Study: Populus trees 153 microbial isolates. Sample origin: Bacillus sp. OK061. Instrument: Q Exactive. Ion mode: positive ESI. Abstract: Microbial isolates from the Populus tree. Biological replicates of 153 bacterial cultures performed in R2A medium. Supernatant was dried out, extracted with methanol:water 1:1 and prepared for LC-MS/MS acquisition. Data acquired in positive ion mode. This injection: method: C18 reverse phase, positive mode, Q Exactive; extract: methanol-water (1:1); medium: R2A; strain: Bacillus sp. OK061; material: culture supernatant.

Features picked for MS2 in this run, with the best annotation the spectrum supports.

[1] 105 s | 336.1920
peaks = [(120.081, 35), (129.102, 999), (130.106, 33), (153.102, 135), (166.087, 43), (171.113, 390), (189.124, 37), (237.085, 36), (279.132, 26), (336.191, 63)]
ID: Likely formula C17H25N3O4 ([M+H]+, ion C17H26N3O4+).
Possible structures for C17H25N3O4 [M+H]+ (probability): CC(=O)NC(CCCCN)C(=O)NC(Cc1ccccc1)C(=O)O (in silico), p=0.22; other, p=0.78
Peak formulas, by exact mass: 129.102 = C6H13N2O+; 153.102 = C8H13N2O+; 166.087 = C9H12NO2+; 171.113 = C8H15N2O2+; 336.191 = C17H26N3O4+ precursor

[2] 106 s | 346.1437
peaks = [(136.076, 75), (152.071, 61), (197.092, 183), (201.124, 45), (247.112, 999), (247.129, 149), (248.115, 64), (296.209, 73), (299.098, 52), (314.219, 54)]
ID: Likely formula C14H23N3O5S ([M+H]+, ion C14H24N3O5S+). Class: Carboxylic acids and derivatives.
Possible structures for C14H23N3O5S [M+H]+ (probability): CSCCC(NC(=O)C1CCCN1C(=O)CNC(C)=O)C(=O)O (in silico), p=0.10; other, p=0.90
Peak formulas, by exact mass: 136.076 = C8H10NO+; 152.071 = C8H10NO2+; 197.092 = C9H13N2O3+; 201.124 = C9H17N2O3+; 247.112 = C10H19N2O3S+ (C4H5NO2 lost); 247.129 = C10H19N2O5+ (C4H5NS lost)

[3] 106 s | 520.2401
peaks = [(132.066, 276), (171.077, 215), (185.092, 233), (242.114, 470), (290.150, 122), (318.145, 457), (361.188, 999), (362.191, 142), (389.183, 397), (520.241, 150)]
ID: Likely formula C24H33N5O8 ([M+H]+, ion C24H34N5O8+). Class: Carboxylic acids and derivatives.
Possible structures for C24H33N5O8 [M+H]+ (probability): CC(N)C(=O)N1CC(O)CC1C(=O)NCC(=O)NC(Cc1ccccc1)C(=O)N1CC(O)CC1C(=O)O (in silico), p=0.17; other, p=0.83
Peak formulas, by exact mass: 132.066 = C5H10NO3+; 171.077 = C7H11N2O3+; 185.092 = C8H13N2O3+; 242.114 = C10H16N3O4+; 290.150 = C15H20N3O3+; 318.145 = C16H20N3O4+; 361.188 = C18H25N4O4+; 389.183 = C19H25N4O5+; 520.241 = C24H34N5O8+ precursor

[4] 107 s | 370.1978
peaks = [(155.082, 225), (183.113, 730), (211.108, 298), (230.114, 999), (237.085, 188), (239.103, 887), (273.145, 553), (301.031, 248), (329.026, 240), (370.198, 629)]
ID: Likely formula C17H27N3O6 ([M+H]+, ion C17H28N3O6+).
Peak formulas, by exact mass: 155.082 = C7H11N2O2+; 183.113 = C9H15N2O2+; 211.108 = C10H15N2O3+; 230.114 = C9H16N3O4+; 239.103 = C11H15N2O4+; 273.145 = C12H21N2O5+ (C5H7NO lost); 370.198 = C17H28N3O6+ precursor

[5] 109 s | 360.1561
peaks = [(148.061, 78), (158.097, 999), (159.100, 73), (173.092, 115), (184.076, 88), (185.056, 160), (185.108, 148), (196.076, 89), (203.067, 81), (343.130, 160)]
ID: Likely formula C18H21N3O5 ([M+H]+, ion C18H22N3O5+).
Possible structures for C18H21N3O5 [M+H]+ (probability): CC1NC(C(=O)NC(CCC(=O)O)C(=O)O)Cc2c1[nH]c1ccccc21 (in silico), p=0.14; other, p=0.86
Peak formulas, by exact mass: 148.061 = C5H10NO4+; 158.097 = C11H12N+; 173.092 = C7H13N2O3+; 184.076 = C12H10NO+; 185.056 = C7H9N2O4+; 185.108 = C12H13N2+; 196.076 = C13H10NO+; 203.067 = C7H11N2O5+; 343.130 = C18H19N2O5+ (NH3 lost)

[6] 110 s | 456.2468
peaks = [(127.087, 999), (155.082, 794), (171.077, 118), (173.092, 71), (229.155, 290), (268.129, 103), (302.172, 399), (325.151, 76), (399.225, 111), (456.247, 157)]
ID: Likely formula C20H33N5O7 ([M+H]+, ion C20H34N5O7+). Class: Polypeptides.
Peak formulas, by exact mass: 127.087 = C6H11N2O+; 155.082 = C7H11N2O2+; 171.077 = C7H11N2O3+; 173.092 = C7H13N2O3+; 229.155 = C11H21N2O3+; 268.129 = C12H18N3O4+; 302.172 = C13H24N3O5+; 325.151 = C14H21N4O5+; 399.225 = C18H31N4O6+ (C2H3NO lost); 456.247 = C20H34N5O7+ precursor

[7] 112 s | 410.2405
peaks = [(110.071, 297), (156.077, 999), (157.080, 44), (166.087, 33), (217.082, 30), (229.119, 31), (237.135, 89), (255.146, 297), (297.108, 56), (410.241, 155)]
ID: Likely formula C19H31N5O5 ([M+H]+, ion C19H32N5O5+).
Peak formulas, by exact mass: 110.071 = C5H8N3+; 156.077 = C6H10N3O2+; 237.135 = C11H17N4O2+; 255.146 = C11H19N4O3+; 410.241 = C19H32N5O5+ precursor

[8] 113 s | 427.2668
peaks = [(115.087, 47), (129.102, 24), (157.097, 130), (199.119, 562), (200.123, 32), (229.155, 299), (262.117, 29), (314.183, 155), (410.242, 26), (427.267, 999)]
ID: Likely formula C19H34N6O5 ([M+H]+, ion C19H35N6O5+).
Peak formulas, by exact mass: 115.087 = C5H11N2O+; 129.102 = C6H13N2O+; 157.097 = C7H13N2O2+; 199.119 = C8H15N4O2+; 229.155 = C11H21N2O3+; 314.183 = C13H24N5O4+; 410.242 = C19H32N5O5+ (NH3 lost); 427.267 = C19H35N6O5+ precursor

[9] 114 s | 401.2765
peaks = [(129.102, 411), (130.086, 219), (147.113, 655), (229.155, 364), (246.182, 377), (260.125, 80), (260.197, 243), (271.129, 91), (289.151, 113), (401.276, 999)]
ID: Likely formula C19H36N4O5 ([M+H]+, ion C19H37N4O5+).
Peak formulas, by exact mass: 129.102 = C6H13N2O+; 130.086 = C6H12NO2+; 147.113 = C6H15N2O2+; 229.155 = C11H21N2O3+; 246.182 = C11H24N3O3+; 260.125 = C10H18N3O5+; 260.197 = C12H26N3O3+; 271.129 = C12H19N2O5+; 289.151 = C11H21N4O5+; 401.276 = C19H37N4O5+ precursor

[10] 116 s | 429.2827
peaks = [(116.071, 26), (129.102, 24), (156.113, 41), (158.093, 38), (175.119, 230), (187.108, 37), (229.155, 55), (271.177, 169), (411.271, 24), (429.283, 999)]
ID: Likely formula C19H36N6O5 ([M+H]+, ion C19H37N6O5+).
Peak formulas, by exact mass: 116.071 = C5H10NO2+; 129.102 = C6H13N2O+; 156.113 = C7H14N3O+; 158.093 = C6H12N3O2+; 175.119 = C6H15N4O2+; 187.108 = C8H15N2O3+; 229.155 = C11H21N2O3+; 271.177 = C12H23N4O3+; 411.271 = C19H35N6O4+ (H2O lost); 429.283 = C19H37N6O5+ precursor

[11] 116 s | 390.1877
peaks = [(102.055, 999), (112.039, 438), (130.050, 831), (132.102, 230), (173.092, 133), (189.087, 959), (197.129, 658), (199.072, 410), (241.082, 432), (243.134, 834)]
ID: Likely formula C16H27N3O8 ([M+H]+, ion C16H28N3O8+).
Peak formulas, by exact mass: 102.055 = C4H8NO2+; 112.039 = C5H6NO2+; 130.050 = C5H8NO3+; 132.102 = C6H14NO2+; 173.092 = C7H13N2O3+; 189.087 = C7H13N2O4+; 197.129 = C10H17N2O2+; 199.072 = C8H11N2O4+; 241.082 = C10H13N2O5+; 243.134 = C11H19N2O4+

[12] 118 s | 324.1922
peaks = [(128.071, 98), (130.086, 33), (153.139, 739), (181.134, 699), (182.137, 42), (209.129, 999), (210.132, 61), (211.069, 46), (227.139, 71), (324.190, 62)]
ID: Likely formula C16H25N3O4 ([M+H]+, ion C16H26N3O4+).
Peak formulas, by exact mass: 128.071 = C6H10NO2+; 153.139 = C9H17N2+; 181.134 = C10H17N2O+; 209.129 = C11H17N2O2+; 227.139 = C11H19N2O3+ (C5H7NO lost); 324.190 = C16H26N3O4+ precursor

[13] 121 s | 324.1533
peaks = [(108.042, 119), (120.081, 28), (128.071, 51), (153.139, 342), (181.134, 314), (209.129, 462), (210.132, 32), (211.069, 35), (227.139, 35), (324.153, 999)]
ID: Likely formula C13H23N3O5 ([M+Na]+, ion C13H23N3NaO5+). This ion alone may not settle the call.
Peak formulas, by exact mass: 108.042 = C4H7NNaO+; 120.081 = C8H10N+; 128.071 = C6H10NO2+; 153.139 = C9H17N2+; 181.134 = C10H17N2O+; 209.129 = C11H17N2O2+; 211.069 = C7H12N2NaO4+; 227.139 = C11H19N2O3+ (C2H4NNaO2 lost); 324.153 = C13H23N3NaO5+ precursor

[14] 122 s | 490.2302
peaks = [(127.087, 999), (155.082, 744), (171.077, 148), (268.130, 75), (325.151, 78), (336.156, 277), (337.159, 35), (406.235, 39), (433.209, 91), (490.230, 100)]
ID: Likely formula C23H31N5O7 ([M+H]+, ion C23H32N5O7+).
Possible structures for C23H31N5O7 [M+H]+ (probability): NCC(=O)N1CCCC1C(=O)N1CC(O)CC1C(=O)NCC(=O)NC(Cc1ccccc1)C(=O)O (in silico), p=0.19; other, p=0.81
Peak formulas, by exact mass: 127.087 = C6H11N2O+; 155.082 = C7H11N2O2+; 171.077 = C7H11N2O3+; 268.130 = C12H18N3O4+; 325.151 = C14H21N4O5+; 336.156 = C16H22N3O5+; 433.209 = C21H29N4O6+ (C2H3NO lost); 490.230 = C23H32N5O7+ precursor

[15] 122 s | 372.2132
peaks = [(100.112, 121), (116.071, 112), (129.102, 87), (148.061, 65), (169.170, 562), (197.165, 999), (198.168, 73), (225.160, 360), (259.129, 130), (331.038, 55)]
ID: Likely formula C17H29N3O6 ([M+H]+, ion C17H30N3O6+).
Peak formulas, by exact mass: 100.112 = C6H14N+; 116.071 = C5H10NO2+; 129.102 = C6H13N2O+; 148.061 = C5H10NO4+; 169.170 = C10H21N2+; 197.165 = C11H21N2O+; 225.160 = C12H21N2O2+; 259.129 = C11H19N2O5+

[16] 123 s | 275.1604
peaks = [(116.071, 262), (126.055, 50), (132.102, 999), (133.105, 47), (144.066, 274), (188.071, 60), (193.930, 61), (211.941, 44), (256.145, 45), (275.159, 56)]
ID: Likely formula C12H22N2O5 ([M+H]+, ion C12H23N2O5+).
Peak formulas, by exact mass: 116.071 = C5H10NO2+; 126.055 = C6H8NO2+; 132.102 = C6H14NO2+; 144.066 = C6H10NO3+; 275.159 = C12H23N2O5+ precursor

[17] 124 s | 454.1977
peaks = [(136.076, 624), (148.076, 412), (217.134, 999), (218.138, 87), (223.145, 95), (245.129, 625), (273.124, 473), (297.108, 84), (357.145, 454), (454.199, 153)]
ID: Likely formula C24H27N3O6 ([M+H]+, ion C24H28N3O6+).
Peak formulas, by exact mass: 136.076 = C8H10NO+; 148.076 = C9H10NO+; 217.134 = C13H17N2O+; 223.145 = C12H19N2O2+; 245.129 = C14H17N2O2+; 273.124 = C15H17N2O3+; 297.108 = C13H17N2O6+; 357.145 = C19H21N2O5+ (C5H7NO lost); 454.199 = C24H28N3O6+ precursor

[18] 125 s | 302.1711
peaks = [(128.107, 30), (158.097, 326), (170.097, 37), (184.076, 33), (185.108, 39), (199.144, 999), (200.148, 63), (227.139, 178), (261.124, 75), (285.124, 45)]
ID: Likely formula C13H23N3O5 ([M+H]+, ion C13H24N3O5+).
Peak formulas, by exact mass: 158.097 = C11H12N+; 199.144 = C10H19N2O2+; 227.139 = C11H19N2O3+ (C2H5NO2 lost)

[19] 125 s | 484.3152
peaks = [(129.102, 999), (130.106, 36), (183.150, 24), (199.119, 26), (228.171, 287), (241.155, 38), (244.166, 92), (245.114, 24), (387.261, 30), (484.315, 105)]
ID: No annotation.

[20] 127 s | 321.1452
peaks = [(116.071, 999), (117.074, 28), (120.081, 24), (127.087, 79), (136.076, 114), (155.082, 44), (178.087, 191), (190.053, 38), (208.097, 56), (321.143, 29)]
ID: Likely formula C16H20N2O5 ([M+H]+, ion C16H21N2O5+).
Possible structures for C16H20N2O5 [M+H]+ (probability): CC(=O)NC(Cc1ccc(O)cc1)C(=O)N1CCCC1C(=O)O (in silico), p=0.23; other, p=0.77
Peak formulas, by exact mass: 116.071 = C5H10NO2+; 127.087 = C6H11N2O+; 136.076 = C8H10NO+; 155.082 = C7H11N2O2+; 178.087 = C10H12NO2+; 208.097 = C11H14NO3+; 321.143 = C16H21N2O5+ precursor

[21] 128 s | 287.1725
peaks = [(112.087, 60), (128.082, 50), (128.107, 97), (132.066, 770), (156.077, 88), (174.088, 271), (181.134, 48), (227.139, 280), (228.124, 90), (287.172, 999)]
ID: Likely formula C12H22N4O4 ([M+H]+, ion C12H23N4O4+).
Peak formulas, by exact mass: 112.087 = C5H10N3+; 128.082 = C5H10N3O+; 128.107 = C7H14NO+; 132.066 = C5H10NO3+; 156.077 = C6H10N3O2+; 174.088 = C6H12N3O3+; 181.134 = C10H17N2O+; 227.139 = C11H19N2O3+ (CH4N2O lost); 228.124 = C11H18NO4+ (CH5N3 lost); 287.172 = C12H23N4O4+ precursor

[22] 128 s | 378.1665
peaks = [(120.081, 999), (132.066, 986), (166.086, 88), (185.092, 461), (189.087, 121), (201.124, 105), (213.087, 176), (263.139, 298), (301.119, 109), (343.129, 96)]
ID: Likely formula C18H23N3O6 ([M+H]+, ion C18H24N3O6+).
Peak formulas, by exact mass: 120.081 = C8H10N+; 132.066 = C5H10NO3+; 166.086 = C9H12NO2+; 185.092 = C8H13N2O3+; 189.087 = C7H13N2O4+; 201.124 = C9H17N2O3+; 213.087 = C9H13N2O4+; 263.139 = C14H19N2O3+; 301.119 = C16H17N2O4+ (C2H7NO2 lost); 343.129 = C18H19N2O5+ (H2O + NH3 lost)

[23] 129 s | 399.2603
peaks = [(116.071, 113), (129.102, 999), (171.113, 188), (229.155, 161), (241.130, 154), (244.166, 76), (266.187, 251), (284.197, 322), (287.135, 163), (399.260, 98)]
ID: Likely formula C19H34N4O5 ([M+H]+, ion C19H35N4O5+).
Peak formulas, by exact mass: 116.071 = C5H10NO2+; 129.102 = C6H13N2O+; 171.113 = C8H15N2O2+; 229.155 = C11H21N2O3+; 241.130 = C10H17N4O3+; 244.166 = C11H22N3O3+; 266.187 = C14H24N3O2+; 284.197 = C14H26N3O3+; 287.135 = C11H19N4O5+; 399.260 = C19H35N4O5+ precursor

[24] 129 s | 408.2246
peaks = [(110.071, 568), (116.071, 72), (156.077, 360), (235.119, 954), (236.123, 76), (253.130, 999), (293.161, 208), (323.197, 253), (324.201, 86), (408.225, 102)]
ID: Likely formula C19H29N5O5 ([M+H]+, ion C19H30N5O5+).
Peak formulas, by exact mass: 110.071 = C5H8N3+; 116.071 = C5H10NO2+; 156.077 = C6H10N3O2+; 235.119 = C11H15N4O2+; 253.130 = C11H17N4O3+; 293.161 = C14H21N4O3+; 323.197 = C17H27N2O4+ (C2H3N3O lost); 408.225 = C19H30N5O5+ precursor

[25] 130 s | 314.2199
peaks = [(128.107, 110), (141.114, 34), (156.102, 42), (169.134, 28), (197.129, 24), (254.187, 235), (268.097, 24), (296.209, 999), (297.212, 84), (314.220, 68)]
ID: Likely formula C14H27N5O3 ([M+H]+, ion C14H28N5O3+).
Possible structures for C14H27N5O3 [M+H]+ (probability): Acetyl-leucyl-argininal, CC(=O)NC(CC(C)C)C(=O)NC(C=O)CCCNC(=N)N, p=0.19; other, p=0.81
Peak formulas, by exact mass: 128.107 = C7H14NO+; 156.102 = C8H14NO2+; 254.187 = C13H24N3O2+ (CH4N2O lost); 296.209 = C14H26N5O2+ (H2O lost); 314.220 = C14H28N5O3+ precursor

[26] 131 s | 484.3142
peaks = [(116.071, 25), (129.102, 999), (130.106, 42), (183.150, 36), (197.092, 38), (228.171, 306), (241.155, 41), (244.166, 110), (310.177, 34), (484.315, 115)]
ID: Not annotated.

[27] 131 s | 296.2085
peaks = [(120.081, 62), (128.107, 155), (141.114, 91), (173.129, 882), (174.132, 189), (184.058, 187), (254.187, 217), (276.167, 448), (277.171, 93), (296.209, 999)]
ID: Ion formula C14H26N5O2+; adduct and structure open. This ion alone may not settle the call.
Peak formulas, by exact mass: 120.081 = C8H10N+; 128.107 = C7H14NO+; 141.114 = C6H13N4+; 173.129 = C8H17N2O2+; 254.187 = C13H24N3O2+ (CH2N2 lost); 296.209 = C14H26N5O2+ precursor

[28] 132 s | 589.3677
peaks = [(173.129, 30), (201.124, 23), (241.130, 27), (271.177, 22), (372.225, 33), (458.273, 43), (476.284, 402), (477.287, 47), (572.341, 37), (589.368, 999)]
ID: Likely formula C25H48N8O8 ([M+H]+, ion C25H49N8O8+).
Peak formulas, by exact mass: 173.129 = C8H17N2O2+; 201.124 = C9H17N2O3+; 241.130 = C10H17N4O3+; 271.177 = C12H23N4O3+; 372.225 = C16H30N5O5+; 458.273 = C19H36N7O6+; 476.284 = C19H38N7O7+; 572.341 = C25H46N7O8+ (NH3 lost); 589.368 = C25H49N8O8+ precursor

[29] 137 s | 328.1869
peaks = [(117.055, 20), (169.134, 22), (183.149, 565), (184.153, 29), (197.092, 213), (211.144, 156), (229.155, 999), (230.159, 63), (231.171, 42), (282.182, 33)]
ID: Likely formula C15H25N3O5 ([M+H]+, ion C15H26N3O5+).
Possible structures for C15H25N3O5 [M+H]+ (probability): CCC(C)C(NC(=O)C1CCCN1C(=O)CNC(C)=O)C(=O)O (in silico), p=0.14; other, p=0.86
Peak formulas, by exact mass: 183.149 = C10H19N2O+; 197.092 = C9H13N2O3+; 211.144 = C11H19N2O2+; 229.155 = C11H21N2O3+ (C4H5NO2 lost); 231.171 = C11H23N2O3+ (C4H3NO2 lost)

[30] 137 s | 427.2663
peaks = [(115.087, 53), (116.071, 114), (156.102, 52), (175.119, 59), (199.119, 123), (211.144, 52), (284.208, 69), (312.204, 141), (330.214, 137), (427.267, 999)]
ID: Likely formula C19H34N6O5 ([M+H]+, ion C19H35N6O5+).
Peak formulas, by exact mass: 115.087 = C5H11N2O+; 116.071 = C5H10NO2+; 156.102 = C8H14NO2+; 175.119 = C6H15N4O2+; 199.119 = C8H15N4O2+; 211.144 = C11H19N2O2+; 284.208 = C13H26N5O2+; 312.204 = C14H26N5O3+; 330.214 = C14H28N5O4+ (C5H7NO lost); 427.267 = C19H35N6O5+ precursor

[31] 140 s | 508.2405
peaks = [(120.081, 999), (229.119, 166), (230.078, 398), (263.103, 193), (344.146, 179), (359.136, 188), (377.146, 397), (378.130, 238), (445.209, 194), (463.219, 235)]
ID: Likely formula C23H33N5O8 ([M+H]+, ion C23H34N5O8+).
Peak formulas, by exact mass: 120.081 = C8H10N+; 229.119 = C10H17N2O4+; 230.078 = C8H12N3O5+; 263.103 = C13H15N2O4+; 344.146 = C14H22N3O7+; 359.136 = C17H19N4O5+; 377.146 = C17H21N4O6+; 378.130 = C17H20N3O7+; 445.209 = C22H29N4O6+ (CH5NO2 lost); 463.219 = C22H31N4O7+ (CH3NO lost)

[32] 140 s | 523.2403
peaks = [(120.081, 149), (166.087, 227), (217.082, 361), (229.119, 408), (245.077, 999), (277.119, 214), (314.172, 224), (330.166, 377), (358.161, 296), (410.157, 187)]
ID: Likely formula C24H34N4O9 ([M+H]+, ion C24H35N4O9+).
Peak formulas, by exact mass: 120.081 = C8H10N+; 166.087 = C9H12NO2+; 217.082 = C8H13N2O5+; 229.119 = C10H17N2O4+; 245.077 = C9H13N2O6+; 277.119 = C14H17N2O4+; 314.172 = C14H24N3O5+; 330.166 = C14H24N3O6+; 358.161 = C15H24N3O7+; 410.157 = C18H24N3O8+

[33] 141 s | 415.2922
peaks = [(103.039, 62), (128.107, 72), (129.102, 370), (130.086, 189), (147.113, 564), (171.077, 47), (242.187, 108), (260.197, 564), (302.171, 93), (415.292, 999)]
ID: Likely formula C20H38N4O5 ([M+H]+, ion C20H39N4O5+).
Peak formulas, by exact mass: 103.039 = C4H7O3+; 128.107 = C7H14NO+; 129.102 = C6H13N2O+; 130.086 = C6H12NO2+; 147.113 = C6H15N2O2+; 171.077 = C7H11N2O3+; 242.187 = C12H24N3O2+; 260.197 = C12H26N3O3+; 302.171 = C13H24N3O5+; 415.292 = C20H39N4O5+ precursor

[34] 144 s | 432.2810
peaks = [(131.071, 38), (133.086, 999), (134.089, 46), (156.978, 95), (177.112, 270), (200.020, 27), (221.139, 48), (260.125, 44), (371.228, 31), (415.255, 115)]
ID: C18H38O10, seen as [M+NH4]+; assigned to Nonaethylene glycol, OCCOCCOCCOCCOCCOCCOCCOCCOCCO. Class: Organooxygen compounds.
Possible structures for C18H38O10 [M+NH4]+ (probability): Nonaethylene glycol, OCCOCCOCCOCCOCCOCCOCCOCCOCCO, p=0.91; other, p=0.09
Peak formulas, by exact mass: 133.086 = C6H13O3+; 177.112 = C8H17O4+; 221.139 = C10H21O5+; 415.255 = C18H39O10+ (NH3 lost)

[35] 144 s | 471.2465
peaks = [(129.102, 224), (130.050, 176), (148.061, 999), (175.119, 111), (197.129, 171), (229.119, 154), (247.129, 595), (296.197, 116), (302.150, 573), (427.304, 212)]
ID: Likely formula C21H34N4O8 ([M+H]+, ion C21H35N4O8+).
Peak formulas, by exact mass: 129.102 = C6H13N2O+; 130.050 = C5H8NO3+; 148.061 = C5H10NO4+; 175.119 = C6H15N4O2+; 197.129 = C10H17N2O2+; 229.119 = C10H17N2O4+; 247.129 = C10H19N2O5+; 296.197 = C15H26N3O3+; 302.150 = C18H22O4+•

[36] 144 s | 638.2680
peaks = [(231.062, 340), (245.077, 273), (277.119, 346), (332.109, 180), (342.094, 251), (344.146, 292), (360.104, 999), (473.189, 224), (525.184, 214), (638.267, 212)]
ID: Likely formula C28H39N5O12 ([M+H]+, ion C28H40N5O12+). Class: Carboxylic acids and derivatives.
Peak formulas, by exact mass: 231.062 = C8H11N2O6+; 245.077 = C9H13N2O6+; 277.119 = C14H17N2O4+; 332.109 = C12H18N3O8+; 342.094 = C13H16N3O8+; 344.146 = C14H22N3O7+; 360.104 = C13H18N3O9+; 473.189 = C19H29N4O10+; 525.184 = C22H29N4O11+; 638.267 = C28H40N5O12+ precursor

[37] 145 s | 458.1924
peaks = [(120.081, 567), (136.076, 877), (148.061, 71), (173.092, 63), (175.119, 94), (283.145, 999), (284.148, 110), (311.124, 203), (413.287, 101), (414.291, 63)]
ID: Likely formula C23H27N3O7 ([M+H]+, ion C23H28N3O7+).
Possible structures for C23H27N3O7 [M+H]+ (probability): Phe-Tyr-Glu, NC(Cc1ccccc1)C(=O)NC(Cc1ccc(O)cc1)C(=O)NC(CCC(=O)O)C(=O)O, p=0.44; Tyr-Phe-Glu, NC(Cc1ccc(O)cc1)C(=O)NC(Cc1ccccc1)C(=O)NC(CCC(=O)O)C(=O)O, p=0.05; other, p=0.51
Peak formulas, by exact mass: 120.081 = C8H10N+; 136.076 = C8H10NO+; 148.061 = C5H10NO4+; 173.092 = C7H13N2O3+; 283.145 = C17H19N2O2+; 311.124 = C14H19N2O6+

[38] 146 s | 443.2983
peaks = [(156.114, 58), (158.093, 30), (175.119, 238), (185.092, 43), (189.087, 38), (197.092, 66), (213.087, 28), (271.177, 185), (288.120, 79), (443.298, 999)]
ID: Likely formula C20H38N6O5 ([M+H]+, ion C20H39N6O5+).
Peak formulas, by exact mass: 156.114 = C7H14N3O+; 158.093 = C6H12N3O2+; 175.119 = C6H15N4O2+; 185.092 = C8H13N2O3+; 189.087 = C7H13N2O4+; 197.092 = C9H13N2O3+; 213.087 = C9H13N2O4+; 271.177 = C12H23N4O3+; 443.298 = C20H39N6O5+ precursor
